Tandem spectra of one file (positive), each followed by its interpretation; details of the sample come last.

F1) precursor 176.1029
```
84.045 = 37;
100.076 = 61;
113.071 = 601 [C5H9N2O+ loss of CH5NO2];
114.055 = 113 [C5H8NO2+ loss of CH6N2O];
114.074 = 39;
115.087 = 246 [C5H11N2O+ loss of CH3NO2];
115.099 = 47;
116.071 = 135 [C5H10NO2+ from *CCCC(N)C(=O)O];
159.076 = 1000 [C6H11N2O3+ loss of NH3];
160.080 = 81
```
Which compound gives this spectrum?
[M+H]+ of Citrulline (C6H13N3O3); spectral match. OC(=N)NCCCC(N)C(=O)O. Eluted at 0.3 min.

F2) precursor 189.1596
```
84.081 = 699 [C5H10N+];
90.055 = 166 [C3H8NO2+ loss of C6H13N];
101.060 = 437 [C5H9O2+ loss of C4H12N2];
126.091 = 1000 [C7H12NO+ loss of C2H9NO];
128.071 = 316;
129.102 = 292 [C6H13N2O+ loss of C3H8O];
130.086 = 683 [C6H12NO2+ loss of C3H9N];
144.102 = 286 [C7H14NO2+ loss of C2H7N];
154.086 = 207;
189.160 = 475 [precursor]
```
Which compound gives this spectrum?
The ion is C9H21N2O2+. Estimated probability 0.97. Eluted at 0.3 min.

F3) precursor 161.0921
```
84.045 = 231 [C4H6NO+ loss of C2H7NO2];
84.081 = 305 [C5H10N+ loss of CH3NO3];
85.029 = 211 [C4H5O2+ loss of C2H8N2O];
86.097 = 346 [C5H12N+ loss of CHNO3];
90.055 = 1000 [C3H8NO2+ loss of C3H5NO];
98.060 = 228 [C5H8NO+ loss of CH5NO2];
102.055 = 260 [C4H8NO2+ loss of C2H5NO];
102.092 = 247 [C5H12NO+ loss of CHNO2];
103.039 = 843 [C4H7O3+ loss of C2H6N2];
161.092 = 335 [precursor]
```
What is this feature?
Ion C6H13N2O3+, likely [M+H]+ of C6H12N2O3; structure open. Estimated probability 0.94. Eluted at 0.3 min.

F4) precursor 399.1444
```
97.029 = 482 [C5H5O2+];
102.055 = 316 [C4H8NO2+];
127.087 = 56;
129.102 = 123;
136.062 = 680;
186.124 = 49;
212.852 = 51;
250.093 = 1000 [C10H12N5O3+ from *CC1OC(n2cnc3c(N)ncnc32)C(O)C1O];
251.096 = 141;
298.096 = 146 [C11H16N5O3S+]
```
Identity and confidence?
S-adenosyl-L-methionine, C15H22N6O5S, [M+H]+, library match (level 2). SMILES C[S+](CCC(N)C(=O)[O-])CC1OC(n2cnc3c(N)ncnc32)C(O)C1O. Eluted at 0.4 min.

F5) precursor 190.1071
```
84.045 = 352 [C4H6NO+];
90.055 = 193 [C3H8NO2+];
101.060 = 675 [C5H9O2+ loss of C3H7NO2];
118.086 = 252 [C5H12NO2+ loss of C3H4O2];
126.091 = 910 [C7H12NO+ loss of CH2O2 + H2O];
128.071 = 191 [C6H10NO2+ loss of C2H6O2];
130.050 = 1000 [C5H8NO3+ loss of C3H8O];
144.102 = 444 [C7H14NO2+ loss of CH2O2];
154.086 = 401 [C8H12NO2+ loss of 2 H2O];
190.107 = 546 [precursor]
```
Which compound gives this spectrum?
The ion is C8H16NO4+. Class: Carboxylic acids and derivatives. Estimated probability 1.00. Eluted at 0.4 min.

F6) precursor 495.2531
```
126.055 = 133 [C6H8NO2+];
127.087 = 744 [C6H11N2O+];
147.076 = 149 [C5H11N2O3+];
155.081 = 996;
195.113 = 104 [C10H15N2O2+];
244.129 = 516 [C10H18N3O4+];
252.134 = 299 [C12H18N3O3+];
341.181 = 1000 [C15H25N4O5+];
342.185 = 216;
495.248 = 233
```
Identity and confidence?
Ion C22H35N6O7+, likely [M+H]+ of C22H34N6O7; structure open. Class: Polypeptides. Estimated probability 0.99. Eluted at 0.4 min.
Chance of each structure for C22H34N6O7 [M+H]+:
NCC(=O)N1CCCC1C(=O)N1CCCC1C(=O)N1CCCC1C(=O)NC(CCC(N)=O)C(=O)O (in silico): 0.23
other: 0.77

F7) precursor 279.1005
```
84.045 = 397 [C4H6NO+];
102.055 = 78 [C4H8NO2+ from *CCC(N)C(=O)O];
104.053 = 737 [C4H10NS+];
130.050 = 183 [C5H8NO3+];
133.032 = 684 [C5H9O2S+ from *C(CCSC)C(=O)O];
150.058 = 1000 [C5H12NO2S+];
168.065 = 91 [C8H10NO3+];
216.069 = 105 [C9H14NO3S+ loss of CH5NO2];
262.073 = 75;
279.100 = 139 [precursor]
```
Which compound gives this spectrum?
gamma-Glutamylmethionine, C10H18N2O5S, [M+H]+, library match (level 2). SMILES CSCCC(N=C(O)CCC(N)C(=O)O)C(=O)O. Eluted at 0.5 min.

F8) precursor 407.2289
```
98.060 = 393 [C5H8NO+];
116.071 = 191 [C5H10NO2+];
126.055 = 452 [C6H8NO2+];
167.118 = 128 [C9H15N2O+];
195.113 = 268 [C10H15N2O2+];
213.123 = 1000 [C10H17N2O3+];
214.127 = 130;
310.176 = 458 [C15H24N3O4+ loss of C5H7NO];
311.179 = 105;
407.228 = 569 [precursor]
```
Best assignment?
Ion C20H31N4O5+, likely [M+H]+ of C20H30N4O5; structure open. Estimated probability 0.97. Eluted at 0.5 min.
Chance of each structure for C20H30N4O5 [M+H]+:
O=C(O)C1CCCN1C(=O)C1CCCN1C(=O)C1CCCN1C(=O)C1CCCN1 (in silico): 0.22
O=C(OC(=O)C1CCCN1C(=O)C1CCCN1)C1CCCN1C(=O)C1CCCN1: 0.04
other: 0.74

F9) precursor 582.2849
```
116.071 = 246 [C5H10NO2+];
127.088 = 409;
155.081 = 566;
157.097 = 206 [C7H13N2O2+];
213.123 = 1000 [C10H17N2O3+];
252.134 = 184;
310.176 = 826 [C15H24N3O4+];
311.184 = 166 [C13H23N6O3+];
353.145 = 150;
367.198 = 425
```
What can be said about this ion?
Ion C25H40N7O9+, likely [M+H]+ of C25H39N7O9; structure open. Estimated probability 0.91. Eluted at 0.6 min.
Chance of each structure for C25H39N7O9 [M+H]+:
NC(=O)CCC(NC(=O)C(N)CO)C(=O)NCC(=O)N1CCCC1C(=O)N1CCCC1C(=O)N1CCCC1C(=O)O (in silico): 0.22
other: 0.78

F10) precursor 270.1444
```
116.071 = 54 [C5H10NO2+];
123.092 = 76 [C7H11N2+];
127.087 = 1000 [C6H11N2O+];
128.090 = 78;
152.070 = 82 [C8H10NO2+];
155.081 = 608;
156.085 = 57;
156.174 = 127;
213.123 = 49 [C10H17N2O3+ loss of C2H3NO];
270.144 = 70 [precursor]
```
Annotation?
The ion is C12H20N3O4+. May be an in-source fragment. Estimated probability 1.00. Eluted at 0.6 min.

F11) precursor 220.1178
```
85.065 = 70 [C5H9O+];
86.097 = 71 [C5H12N+];
90.055 = 1000 [C3H8NO2+];
103.076 = 79 [C5H11O2+ from *C(O)C(C)(C)CO];
116.034 = 190 [C4H6NO3+ from *C(=O)NCCC(=O)O];
124.076 = 126 [C7H10NO+ loss of C2H8O4];
142.086 = 77 [C7H12NO2+ loss of C2H6O3];
184.097 = 276 [C9H14NO3+ loss of 2 H2O];
202.107 = 399 [C9H16NO4+ loss of H2O];
220.118 = 454 [precursor]
```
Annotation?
Neutral formula C9H17NO5 ([M+H]+); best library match pantothenic acid, SMILES C(O)C(C)(C)C(O)C(=O)NCCC(=O)O. Eluted at 0.7 min.

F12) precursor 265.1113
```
81.045 = 69 [C4H5N2+];
84.045 = 42 [C4H6NO+];
122.071 = 1000 [C6H8N3+];
123.074 = 60;
129.102 = 58 [C6H13N2O+];
144.048 = 313 [C6H10NOS+];
149.082 = 864 [C7H9N4+];
150.090 = 141 [C7H10N4+•];
245.112 = 42;
265.112 = 664 [precursor]
```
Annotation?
The ion is C12H17N4OS+. Estimated probability 1.00. Eluted at 0.7 min.

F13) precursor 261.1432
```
84.045 = 332 [C4H6NO+];
86.097 = 1000 [C5H12N+];
87.100 = 60;
130.050 = 169 [C5H8NO3+];
132.102 = 701 [C6H14NO2+];
133.105 = 54;
170.117 = 41 [C9H16NO2+ loss of C2H5NO3];
198.112 = 197 [C10H16NO3+ loss of CH5NO2];
244.117 = 155 [C11H18NO5+ loss of NH3]
```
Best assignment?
Neutral formula C11H20N2O5 ([M+H]+); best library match gamma-Glutamylleucine, SMILES CC(C)CC(N=C(O)CCC(N)C(=O)O)C(=O)O. A positional isomer or stereoisomer could give the same spectrum. Eluted at 0.9 min.

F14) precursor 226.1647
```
89.060 = 473 [C4H9O2+];
103.076 = 1000 [C5H11O2+];
104.080 = 69;
114.092 = 401;
133.086 = 344 [C6H13O3+ loss of C3H11NO2];
147.102 = 134 [C7H15O3+ loss of C2H9NO2];
184.089 = 220;
188.928 = 53;
209.139 = 652 [C9H21O5+ loss of NH3];
210.142 = 82
```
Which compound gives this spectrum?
The ion is C9H24NO5+. Class: Organooxygen compounds. Estimated probability 1.00. Eluted at 1.1 min.

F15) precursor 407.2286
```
98.060 = 305 [C5H8NO+];
116.071 = 193 [C5H10NO2+];
126.055 = 409 [C6H8NO2+];
167.118 = 106 [C9H15N2O+];
195.113 = 244 [C10H15N2O2+];
213.123 = 1000 [C10H17N2O3+];
214.127 = 105;
310.176 = 510 [C15H24N3O4+ loss of C5H7NO];
311.179 = 79;
407.229 = 600 [precursor]
```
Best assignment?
Ion C20H31N4O5+, likely [M+H]+ of C20H30N4O5; structure open. Estimated probability 0.98. Eluted at 1.3 min.
Chance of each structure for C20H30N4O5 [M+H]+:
O=C(O)C1CCCN1C(=O)C1CCCN1C(=O)C1CCCN1C(=O)C1CCCN1 (in silico): 0.22
O=C(OC(=O)C1CCCN1C(=O)C1CCCN1)C1CCCN1C(=O)C1CCCN1: 0.04
other: 0.74

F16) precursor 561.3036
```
126.055 = 305 [C6H8NO2+];
127.087 = 527 [C6H11N2O+];
155.081 = 839;
195.113 = 246 [C10H15N2O2+];
213.123 = 643 [C10H17N2O3+];
252.134 = 386 [C12H18N3O3+];
310.176 = 595 [C15H24N3O4+];
349.187 = 338 [C17H25N4O4+];
407.228 = 1000 [C20H31N4O5+];
408.230 = 279
```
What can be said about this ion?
Ion C27H41N6O7+, likely [M+H]+ of C27H40N6O7; structure open. Estimated probability 0.98. Eluted at 1.4 min.
Chance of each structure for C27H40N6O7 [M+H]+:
NCC(=O)N1CCCC1C(=O)N1CCCC1C(=O)N1CCCC1C(=O)N1CCCC1C(=O)N1CCCC1C(=O)O: 0.47
O=C(NCC(=O)N1CCCC1C(=O)N1CCCC1C(=O)N1CCCC1C(=O)N1CCCC1C(=O)O)C1CCCN1 (in silico): 0.06
other: 0.47

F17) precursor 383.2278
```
84.045 = 51 [C4H6NO+];
127.087 = 1000 [C6H11N2O+];
128.090 = 81;
136.063 = 94;
148.060 = 102 [C5H10NO4+];
151.086 = 227 [C8H11N2O+];
155.081 = 637;
156.085 = 61;
229.154 = 188 [C11H21N2O3+];
252.134 = 70 [C12H18N3O3+]
```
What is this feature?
Ion C18H31N4O5+, likely [M+H]+ of C18H30N4O5; structure open. Estimated probability 0.98. Eluted at 1.8 min.
Chance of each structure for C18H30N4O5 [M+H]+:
CC(C)CC(NC(=O)C1CCCN1C(=O)C1CCCN1C(=O)CN)C(=O)O (in silico): 0.08
CCC(C)C(NC(=O)C1CCCN1C(=O)C1CCCN1C(=O)CN)C(=O)O (in silico): 0.08
other: 0.84

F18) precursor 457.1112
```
81.034 = 166 [C5H5O+];
99.044 = 140 [C5H7O2+];
117.055 = 130 [C5H9O3+];
243.087 = 652;
341.124 = 157;
359.134 = 572 [C17H19N4O5+ loss of H3PO4];
360.137 = 134;
396.096 = 138 [C16H19N3O7P+ loss of CH3NO2];
439.101 = 1000 [C17H20N4O8P+ loss of H2O];
440.105 = 303
```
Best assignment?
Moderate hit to flavin mononucleotide, Cc1cc2nc3c(=O)[nH]c(=O)nc-3n(CC(O)C(O)C(O)COP(=O)(O)O)c2cc1C; C17H21N4O9P as [M+H]+. The formula is firmer than the structure. Eluted at 1.9 min.

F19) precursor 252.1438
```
101.060 = 168 [C5H9O2+];
111.044 = 359 [C6H7O2+];
129.055 = 176 [C6H9O3+];
155.070 = 352;
163.028 = 117;
173.081 = 923 [C8H13O4+ loss of C2H9NO2];
174.084 = 77;
192.077 = 76;
217.107 = 1000 [C10H17O5+ loss of H2O + NH3];
218.110 = 132
```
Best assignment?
The ion is C10H22NO6+. Estimated probability 1.00. Eluted at 2.0 min.

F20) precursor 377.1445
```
99.044 = 57 [C5H7O2+];
172.087 = 62 [C10H10N3+];
216.077 = 49 [C11H10N3O2+];
243.087 = 1000;
244.091 = 152;
359.134 = 57 [C17H19N4O5+ loss of H2O];
377.144 = 907 [precursor]
```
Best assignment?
Level 2: Riboflavin | C17H20N4O6 | [M+H]+ | Cc1cc2nc3c(=O)[nH]c(=O)nc-3n(CC(O)C(O)C(O)CO)c2cc1C. Eluted at 2.1 min.

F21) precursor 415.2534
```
87.045 = 64 [C4H7O2+];
89.060 = 1000 [C4H9O2+];
90.063 = 54;
107.071 = 35 [C4H11O3+];
123.117 = 38;
133.086 = 575 [C6H13O3+];
134.089 = 44;
177.112 = 137 [C8H17O4+];
202.107 = 55;
216.123 = 118
```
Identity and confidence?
C18H38O10, [M+H]+: Nonaethylene glycol or an isomer (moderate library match). OCCOCCOCCOCCOCCOCCOCCOCCOCCO. Eluted at 2.2 min.

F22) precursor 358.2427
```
86.097 = 219;
89.060 = 862 [C4H9O2+];
103.076 = 1000 [C5H11O2+];
104.079 = 69;
133.086 = 643 [C6H13O3+];
147.101 = 421 [C7H15O3+];
177.112 = 176 [C8H17O4+];
200.139 = 98;
201.123 = 82;
341.216 = 366 [C15H33O8+ loss of NH3]
```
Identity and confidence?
The ion is C15H36NO8+. Estimated probability 0.99. Eluted at 2.4 min.

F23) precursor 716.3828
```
86.097 = 815 [C5H12N+];
157.099 = 353;
167.081 = 1000 [C8H11N2O2+];
185.092 = 623 [C8H13N2O3+];
280.165 = 514;
298.175 = 454;
365.145 = 314;
496.240 = 434;
500.307 = 343;
627.332 = 283
```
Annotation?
Ion C31H54N7O12+, likely [M+H]+ of C31H53N7O12; structure open. Estimated probability 0.95. Eluted at 2.5 min.

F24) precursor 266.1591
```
111.044 = 848 [C6H7O2+];
115.076 = 547 [C6H11O2+];
129.055 = 367 [C6H9O3+];
143.070 = 678 [C7H11O3+];
155.070 = 341;
161.081 = 787 [C7H13O4+];
173.081 = 380 [C8H13O4+ loss of C3H11NO2];
187.096 = 632 [C9H15O4+ loss of C2H9NO2];
217.107 = 1000 [C10H17O5+ loss of CH7NO];
249.133 = 171
```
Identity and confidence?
The ion is C11H24NO6+. Estimated probability 1.00. Eluted at 2.7 min.

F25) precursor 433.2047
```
103.076 = 164 [C5H11O2+];
111.044 = 34 [C6H7O2+];
147.047 = 29;
147.101 = 46 [C7H15O3+];
155.070 = 249;
156.074 = 23;
173.081 = 50 [C8H13O4+];
217.107 = 40 [C10H17O5+];
305.157 = 26 [C12H26NaO7+];
433.204 = 1000 [precursor]
```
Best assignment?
Ion C18H34NaO10+, likely [M+Na]+ of C18H34O10; structure open. This ion alone may not settle the call. Estimated probability 0.91. Eluted at 2.7 min.

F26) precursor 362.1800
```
100.076 = 345 [C5H10NO+];
111.044 = 257 [C6H7O2+];
128.071 = 1000 [C6H10NO2+];
129.074 = 71;
154.086 = 73 [C8H12NO2+];
155.070 = 177;
172.097 = 65 [C8H14NO3+];
173.081 = 247 [C8H13O4+];
217.107 = 72 [C10H17O5+];
234.133 = 62 [C10H20NO5+]
```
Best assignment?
The ion is C16H28NO8+. Class: Carboxylic acids and derivatives. Estimated probability 0.99. Eluted at 2.8 min.

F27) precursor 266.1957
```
85.065 = 116 [C5H9O+];
87.045 = 254 [C4H7O2+];
89.060 = 151 [C4H9O2+];
103.076 = 1000 [C5H11O2+];
104.079 = 64;
129.091 = 167 [C7H13O2+];
133.086 = 78 [C6H13O3+];
147.101 = 152 [C7H15O3+];
193.097 = 93;
249.169 = 72 [C12H25O5+ loss of NH3]
```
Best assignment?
Best ion formula, uncertain: C12H28NO5+. Estimated probability 0.55. Eluted at 2.8 min.
Chance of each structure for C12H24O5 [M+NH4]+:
3-[2-[2-[2-(2-methoxyethoxy)ethoxy]ethoxy]ethoxy]prop-1-ene, C=CCOCCOCCOCCOCCOC: 0.28
other: 0.72

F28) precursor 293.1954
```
85.065 = 199 [C5H9O+];
87.045 = 435 [C4H7O2+];
89.060 = 235 [C4H9O2+];
103.076 = 1000 [C5H11O2+];
104.079 = 61;
129.091 = 126 [C7H13O2+];
133.086 = 77 [C6H13O3+];
147.101 = 121 [C7H15O3+]
```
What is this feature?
Ion C14H29O6+, likely [M+H]+ of C14H28O6; structure open. Estimated probability 0.84. Eluted at 3.0 min.
Chance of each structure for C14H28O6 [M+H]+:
C=CCOCCOCCOCCOCCOCCOC: 0.47
2,12-dimethyl-1,4,7,10,13,16-hexaoxacyclooctadecane, CC1COCCOCCOCC(C)OCCOCCO1: 0.03
other: 0.50

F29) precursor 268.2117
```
87.081 = 183 [C5H11O+];
89.060 = 506 [C4H9O2+];
103.076 = 1000 [C5H11O2+];
104.071 = 129;
112.112 = 168;
131.107 = 353 [C7H15O2+];
147.101 = 204 [C7H15O3+];
186.149 = 395 [C10H20NO2+ loss of C2H10O3];
209.138 = 152 [C9H21O5+ loss of C3H9N];
251.185 = 232 [C12H27O5+ loss of NH3]
```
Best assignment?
The ion is C12H30NO5+. Estimated probability 1.00. Eluted at 3.1 min.

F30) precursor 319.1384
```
101.060 = 41 [C5H9O2+];
111.044 = 89 [C6H7O2+];
129.055 = 41 [C6H9O3+];
155.070 = 112;
173.081 = 1000 [C8H13O4+];
174.084 = 107
```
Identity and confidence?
Ion C14H23O8+, likely [M+H]+ of C14H22O8; structure open. Estimated probability 0.89. Eluted at 3.1 min.
Chance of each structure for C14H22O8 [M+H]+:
6-[2-(5-carboxypentanoyloxy)ethoxy]-6-oxohexanoic acid, O=C(O)CCCCC(=O)OCCOC(=O)CCCCC(=O)O: 0.43
other: 0.57

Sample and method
Sample origin: Homo sapiens
Instrument: Q Exactive
Preparation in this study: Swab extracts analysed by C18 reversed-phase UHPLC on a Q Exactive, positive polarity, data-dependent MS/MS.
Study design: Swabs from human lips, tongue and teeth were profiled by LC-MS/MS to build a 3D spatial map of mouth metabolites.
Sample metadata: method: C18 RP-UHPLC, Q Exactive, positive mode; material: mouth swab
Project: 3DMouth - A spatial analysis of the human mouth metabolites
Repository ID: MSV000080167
